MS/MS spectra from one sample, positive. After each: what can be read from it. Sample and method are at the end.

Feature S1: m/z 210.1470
strong (>30%): 59.0487 [C3H7O+] 110.0962 [C7H12N+] 124.1115 [C8H14N+ (C4H6O2 lost)] 152.1075 [C9H14NO+ (C3H6O lost)]
medium (5-30%): 96.0801 [C6H10N+] 107.0854 [C8H11+] 134.0965 [C9H12N+ (C3H8O2 lost)] 137.0834 [C8H11NO+•] 138.0914 [C8H12NO+ (C4H8O lost)] 153.1099
Call: The ion is C12H20NO2+. RT 10.0 min.

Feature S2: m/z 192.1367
strong (>30%): 160.1118 [C11H14N+ (CH4O lost)] 174.1283 [C12H16N+ (H2O lost)] 192.1391 [C12H18NO+ precursor]
medium (5-30%): 157.1017 [C12H13+ (H2O + NH3 lost)] 159.1048 [C11H13N+•] 161.1154 164.1438 [C11H18N+ (CO lost)] 175.1122 [C12H15O+ (NH3 lost)] 175.1310 177.1155 [C11H15NO+•]
Call: Likely formula C12H17NO ([M+H]+, ion C12H18NO+). RT 10.1 min.

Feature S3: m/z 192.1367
strong (>30%): 160.1120 [C11H14N+ (CH4O lost)] 174.1279 [C12H16N+ (H2O lost)] 192.1391 [C12H18NO+ precursor]
medium (5-30%): 157.1021 [C12H13+ (H2O + NH3 lost)] 159.1044 [C11H13N+•] 161.1160 164.1429 [C11H18N+ (CO lost)] 175.1123 [C12H15O+ (NH3 lost)] 175.1299 177.1155 [C11H15NO+•]
Call: The ion is C12H18NO+. RT 10.1 min.

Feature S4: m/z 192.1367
strong (>30%): 122.0964 [C8H12N+ (C4H6O lost)] 159.1051 [C11H13N+•] 160.1116 [C11H14N+ (CH4O lost)] 164.1434 [C11H18N+ (CO lost)] 174.1281 [C12H16N+ (H2O lost)] 192.1389 [C12H18NO+ precursor]
medium (5-30%): 72.9373 113.9639 149.1211 150.1276 [C10H16N+ (C2H2O lost)]
Call: The ion is C12H18NO+. RT 10.2 min.

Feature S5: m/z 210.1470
strong (>30%): 59.0487 [C3H7O+] 110.0961 [C7H12N+] 124.1117 [C8H14N+ (C4H6O2 lost)] 152.1073 [C9H14NO+ (C3H6O lost)]
medium (5-30%): 96.0804 [C6H10N+] 109.0881 134.0963 [C9H12N+ (C3H8O2 lost)] 137.0823 138.0924 [C8H12NO+ (C4H8O lost)] 192.1379 [C12H18NO+ (H2O lost)]
Call: The ion is C12H20NO2+. RT 10.2 min.

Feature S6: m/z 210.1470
strong (>30%): 59.0487 [C3H7O+] 110.0964 [C7H12N+] 124.1118 [C8H14N+ (C4H6O2 lost)] 152.1071 [C9H14NO+ (C3H6O lost)]
medium (5-30%): 108.0811 [C7H10N+] 136.1127 [C9H14N+ (C3H6O2 lost)] 137.0838 [C8H11NO+•] 138.0900 153.1116 192.1390 [C12H18NO+ (H2O lost)]
Call: The ion is C12H20NO2+. RT 10.2 min.

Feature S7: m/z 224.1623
strong (>30%): 73.0647 [C4H9O+] 109.0882 188.1444 [C13H18N+ (2 H2O lost)]
medium (5-30%): 97.9693 110.0967 [C7H12N+] 138.0917 [C8H12NO+ (C5H10O lost)] 150.0910 [C9H12NO+ (C4H10O lost)] 189.1469 191.1306 206.1540 [C13H20NO+ (H2O lost)]
Call: Likely formula C13H21NO2 ([M+H]+, ion C13H22NO2+). RT 10.3 min.

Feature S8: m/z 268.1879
strong (>30%): 150.1280 [C10H16N+] 192.1389 [C12H18NO+ (C3H8O2 lost)]
medium (5-30%): 59.0488 [C3H7O+] 151.1316 152.1069 [C9H14NO+] 174.1284 [C12H16N+ (C3H10O3 lost)] 177.1151 193.1433 210.1501 [C12H20NO2+ (C3H6O lost)] 250.1797 [C15H24NO2+ (H2O lost)]
Call: Likely formula C15H25NO3 ([M+H]+, ion C15H26NO3+). RT 10.5 min.

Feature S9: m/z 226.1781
strong (>30%): 150.1281 [C10H16N+ (C3H8O2 lost)]
medium (5-30%): 151.1312 208.1702 [C13H22NO+ (H2O lost)]
weak (<5%): 84.0442 [C4H6NO+] 86.0970 135.1044 136.1112
Call: Likely formula C13H23NO2 ([M+H]+, ion C13H24NO2+). RT 10.5 min.

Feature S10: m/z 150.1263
strong (>30%): 135.1040 [C9H13N+•]
medium (5-30%): 55.0538 [C4H7+ (C6H9N lost)] 94.0649 [C6H8N+ (C4H8 lost)] 95.0730 107.0852 [C8H11+ (C2H5N lost)] 109.0877 122.0966 [C8H12N+ (C2H4 lost)] 124.1117 [C8H14N+ (C2H2 lost)] 133.1020 [C10H13+ (NH3 lost)] 150.1281 [C10H16N+ precursor]
Call: The ion is C10H16N+. Possibly formed in the source. May be an in-source fragment of S8. RT 10.5 min.

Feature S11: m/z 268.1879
strong (>30%): 86.0967 [C5H12N+] 150.1273 [C10H16N+] 192.1387 [C12H18NO+ (C3H8O2 lost)]
medium (5-30%): 99.0435 [C5H7O2+] 149.1215 151.1332 152.1072 [C9H14NO+] 154.1222 [C9H16NO+] 174.1284 [C12H16N+ (C3H10O3 lost)] 177.1160
Call: Ion formula probably C15H26NO3+. RT 10.5 min.

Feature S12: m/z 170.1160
strong (>30%): 58.0648 [C3H8N+] 70.0647 [C4H8N+] 84.0808 [C5H10N+ (C4H6O2 lost)] 112.0756 [C6H10NO+ (C3H6O lost)]
medium (5-30%): 67.0542 [C5H7+] 85.0647 [C5H9O+ (C4H7NO lost)] 94.0653 [C6H8N+ (C3H8O2 lost)] 95.0493 [C6H7O+ (C3H9NO lost)] 110.0964 [C7H12N+ (C2H4O2 lost)] 170.1177 [C9H16NO2+ precursor]
Call: The ion is C9H16NO2+. RT 10.6 min.

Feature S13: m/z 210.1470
strong (>30%): 59.0491 [C3H7O+] 124.1124 [C8H14N+ (C4H6O2 lost)] 152.1070 [C9H14NO+ (C3H6O lost)]
medium (5-30%): 88.9528 110.0952 125.1165 134.0959 [C9H12N+ (C3H8O2 lost)] 137.0832 [C8H11NO+•] 192.1391 [C12H18NO+ (H2O lost)] 210.1487 [C12H20NO2+ precursor]
Call: The ion is C12H20NO2+. RT 10.7 min.

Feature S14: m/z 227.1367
strong (>30%): 68.0489 [C4H6N+] 70.0652 [C4H8N+] 86.0601 [C4H8NO+] 86.0968 [C5H12N+]
medium (5-30%): 87.0786 114.0914 [C6H12NO+] 153.1387 [C9H17N2+ (C2H2O3 lost)] 181.1334 [C10H17N2O+ (CH2O2 lost)] 199.1438 [C10H19N2O2+ (CO lost)] 227.1385 [C11H19N2O3+ precursor]
Call: Likely formula C11H18N2O3 ([M+H]+, ion C11H19N2O3+). Likely class: Carboxylic acids and derivatives. RT 10.7 min.
Chance of each structure for C11H18N2O3 [M+H]+: CC(C)CC1NC(=O)C2C(O)CCN2C1=O, p=0.29; CC(C)CC1N=C(O)C2CCC(O)N2C1=O, p=0.15; cyclo(L-Leu-L-4-Hyp), CC(C)CC1NC(=O)C2CC(O)CN2C1=O, p=0.14; CCC(C)C1NC(=O)C2C(O)CCN2C1=O, p=0.05; cyclo(2-Hydroxy-Pro-Leu), CC(C)CC1NC(=O)C2(O)CCCN2C1=O, p=0.05; not listed, p=0.32

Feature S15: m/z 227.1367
strong (>30%): 86.0600 [C4H8NO+] 86.0963 [C5H12N+] 227.1391 [C11H19N2O3+ precursor]
medium (5-30%): 68.0488 [C4H6N+] 72.0439 [C3H6NO+] 87.0633 114.0549 [C5H8NO2+] 114.0914 [C6H12NO+] 136.1127 [C9H14N+ (C2H5NO3 lost)] 199.1450 [C10H19N2O2+ (CO lost)]
Call: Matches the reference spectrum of cyclo(L-Leu-L-4-Hyp). Formula C11H18N2O3, ion [M+H]+, structure CC(C)CC1NC(=O)C2CC(O)CN2C1=O. Regioisomers cannot be ruled out by MS2. Compound class: Carboxylic acids and derivatives. RT 10.8 min.

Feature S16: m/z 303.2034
strong (>30%): 285.1965 [C18H25N2O+ (H2O lost)]
medium (5-30%): 58.0649 [C3H8N+] 150.1279 [C10H16N+] 226.1603 [C16H20N+ (C2H7NO2 lost)] 286.1995 303.2071 [C18H27N2O2+ precursor]
weak (<5%): 98.0964 151.1314 287.2062
Call: The ion is C18H27N2O2+. RT 10.8 min.

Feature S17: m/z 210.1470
strong (>30%): 59.0488 [C3H7O+] 124.1123 [C8H14N+ (C4H6O2 lost)] 152.1078 [C9H14NO+ (C3H6O lost)]
medium (5-30%): 58.0646 [C3H8N+] 110.0961 [C7H12N+] 125.1147 134.0972 [C9H12N+ (C3H8O2 lost)] 137.0833 [C8H11NO+•] 153.1112 192.1383 [C12H18NO+ (H2O lost)]
Call: The ion is C12H20NO2+. RT 10.8 min.

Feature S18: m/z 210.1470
strong (>30%): 59.0488 [C3H7O+] 110.0967 [C7H12N+] 124.1123 [C8H14N+ (C4H6O2 lost)] 152.1076 [C9H14NO+ (C3H6O lost)] 192.1390 [C12H18NO+ (H2O lost)]
medium (5-30%): 55.0544 [C4H7+] 134.0961 [C9H12N+ (C3H8O2 lost)] 153.1096 164.1429 [C11H18N+ (CH2O2 lost)] 193.1422
Call: Likely formula C12H19NO2 ([M+H]+, ion C12H20NO2+). RT 10.8 min.

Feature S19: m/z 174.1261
strong (>30%): 174.1282 [C12H16N+ precursor]
medium (5-30%): 134.0967 [C9H12N+ (C3H4 lost)] 145.0886 [C10H11N+•] 158.0965 [C11H12N+ (CH4 lost)] 159.1040 [C11H13N+•] 172.1139
weak (<5%): 93.0698 [C7H9+ (C5H7N lost)] 144.0795 157.1023 160.1068
Call: The ion is C12H16N+. RT 10.9 min.

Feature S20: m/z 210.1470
strong (>30%): 59.0487 [C3H7O+] 124.1116 [C8H14N+ (C4H6O2 lost)] 152.1076 [C9H14NO+ (C3H6O lost)] 192.1398
medium (5-30%): 94.0645 [C6H8N+] 110.0968 [C7H12N+] 137.0846 [C8H11NO+•] 149.1200 [C10H15N+•] 164.1425 210.1501 [C12H20NO2+ precursor]
Call: Likely formula C12H19NO2 ([M+H]+, ion C12H20NO2+). RT 10.9 min.

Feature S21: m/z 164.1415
strong (>30%): 84.9595 108.0817 [C7H10N+ (C4H8 lost)] 122.0962 [C8H12N+ (C3H6 lost)] 134.0969 [C9H12N+ (C2H6 lost)] 149.1204 [C10H15N+•] 164.1436 [C11H18N+ precursor]
medium (5-30%): 107.0855 [C8H11+ (C3H7N lost)] 109.0864 119.0850 [C9H11+ (C2H7N lost)] 147.1160 [C11H15+ (NH3 lost)]
Call: Likely formula C11H17N ([M+H]+, ion C11H18N+). RT 10.9 min.

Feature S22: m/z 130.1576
strong (>30%): 57.0694 [C4H9+ (C4H11N lost)] 74.0963 [C4H12N+ (C4H8 lost)]
medium (5-30%): 68.9913 72.9367 77.9980 82.9964 91.0520 118.0628 122.9638 130.1593 [C8H20N+ precursor]
Call: The ion is C8H20N+. Likely class: Organonitrogen compounds. RT 11.0 min.

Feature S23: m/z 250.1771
strong (>30%): 150.1279 [C10H16N+] 192.1388 [C12H18NO+ (C3H6O lost)] 250.1803 [C15H24NO2+ precursor]
medium (5-30%): 135.1036 149.1206 [C10H15N+•] 151.1306 152.1071 [C9H14NO+ (C6H10O lost)] 164.1429 [C11H18N+ (C4H6O2 lost)] 194.1180 [C11H16NO2+ (C4H8 lost)] 232.1676
Call: The ion is C15H24NO2+. RT 11.5 min.

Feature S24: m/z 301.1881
strong (>30%): 273.1962 [C17H25N2O+ (CO lost)] 301.1912 [C18H25N2O2+ precursor]
medium (5-30%): 58.0648 [C3H8N+] 98.0965 [C6H12N+] 150.1279 [C10H16N+] 216.1389 [C14H18NO+ (C4H7NO lost)] 217.1455 [C14H19NO+•] 244.1331 [C15H18NO2+ (C3H7N lost)] 256.1695 [C17H22NO+ (CH3NO lost)] 274.2000
Call: The ion is C18H25N2O2+. RT 11.8 min.

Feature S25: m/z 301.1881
strong (>30%): 273.1960 [C17H25N2O+ (CO lost)] 301.1912 [C18H25N2O2+ precursor]
medium (5-30%): 58.0646 [C3H8N+] 98.0963 [C6H12N+] 150.1279 [C10H16N+] 164.1069 [C10H14NO+] 216.1384 [C14H18NO+ (C4H7NO lost)] 244.1328 [C15H18NO2+ (C3H7N lost)] 256.1701 [C17H22NO+ (CH3NO lost)] 274.1988
Call: The ion is C18H25N2O2+. RT 11.9 min.

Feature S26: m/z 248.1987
strong (>30%): 190.1598 [C13H20N+ (C3H6O lost)]
medium (5-30%): 59.0487 [C3H7O+] 191.1632 248.2011 [C16H26NO+ precursor]
weak (<5%): 131.0863 134.0962 [C9H12N+] 150.1285 173.1328 [C13H17+ (C3H9NO lost)]
Call: The ion is C16H26NO+. RT 12.0 min.

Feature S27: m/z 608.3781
strong (>30%): 89.0599 [C4H9O2+ (piece *CCOCCO)] 133.0863 [C6H13O3+ (piece *CCOCCOCCO)] 177.1124 [C8H17O4+ (piece *CCOCCOCCOCCO)]
medium (5-30%): 87.0430 134.0885 592.3608
weak (<5%): 175.0935 265.1642 [C12H25O6+ (piece *CCOCCOCCOCCOCCOCCO)] 357.0638 591.3587 [C26H55O14+ (NH3 lost)]
Call: HO-PEG13-OH, OCCOCCOCCOCCOCCOCCOCCOCCOCCOCCOCCOCCOCCO; C26H54O14, [M+NH4]+. No standard was run. Likely class: Organooxygen compounds. RT 12.1 min.
Chance of each structure for C26H54O14 [M+NH4]+: HO-PEG13-OH, OCCOCCOCCOCCOCCOCCOCCOCCOCCOCCOCCOCCOCCO, p=0.95; not listed, p=0.05

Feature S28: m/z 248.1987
strong (>30%): 190.1597 [C13H20N+ (C3H6O lost)]
medium (5-30%): 59.0487 [C3H7O+] 98.0968 [C6H12N+] 150.1284 [C10H16N+ (C6H10O lost)] 164.1419 191.1624 231.1850 232.1687 [C15H22NO+ (CH4 lost)] 248.2008 [C16H26NO+ precursor]
weak (<5%): 192.1387 [C12H18NO+ (C4H8 lost)]
Call: The ion is C16H26NO+. RT 12.1 min.

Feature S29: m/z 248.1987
strong (>30%): 190.1600 [C13H20N+ (C3H6O lost)]
medium (5-30%): 59.0487 [C3H7O+] 191.1632 231.1861 248.2008 [C16H26NO+ precursor]
weak (<5%): 148.1110 152.1078 173.1326 192.1386 232.1719
Call: The ion is C16H26NO+. RT 12.1 min.

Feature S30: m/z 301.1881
strong (>30%): 150.1281 [C10H16N+] 273.1966 [C17H25N2O+ (CO lost)] 301.1921 [C18H25N2O2+ precursor]
medium (5-30%): 58.0646 [C3H8N+] 98.0963 [C6H12N+] 228.1751 [C16H22N+ (C2H3NO2 lost)] 242.1183 [C15H16NO2+ (C3H9N lost)] 244.1339 [C15H18NO2+ (C3H7N lost)] 244.1674 258.1738 [C16H22N2O+•]
Call: Ion formula probably C18H25N2O2+. RT 12.2 min.

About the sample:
Organism: Streptomyces sp.
Strain: CBMAI 2043
Material: mycelium
Data set: Endophytic Streptomyces sp. CBMAI 2043
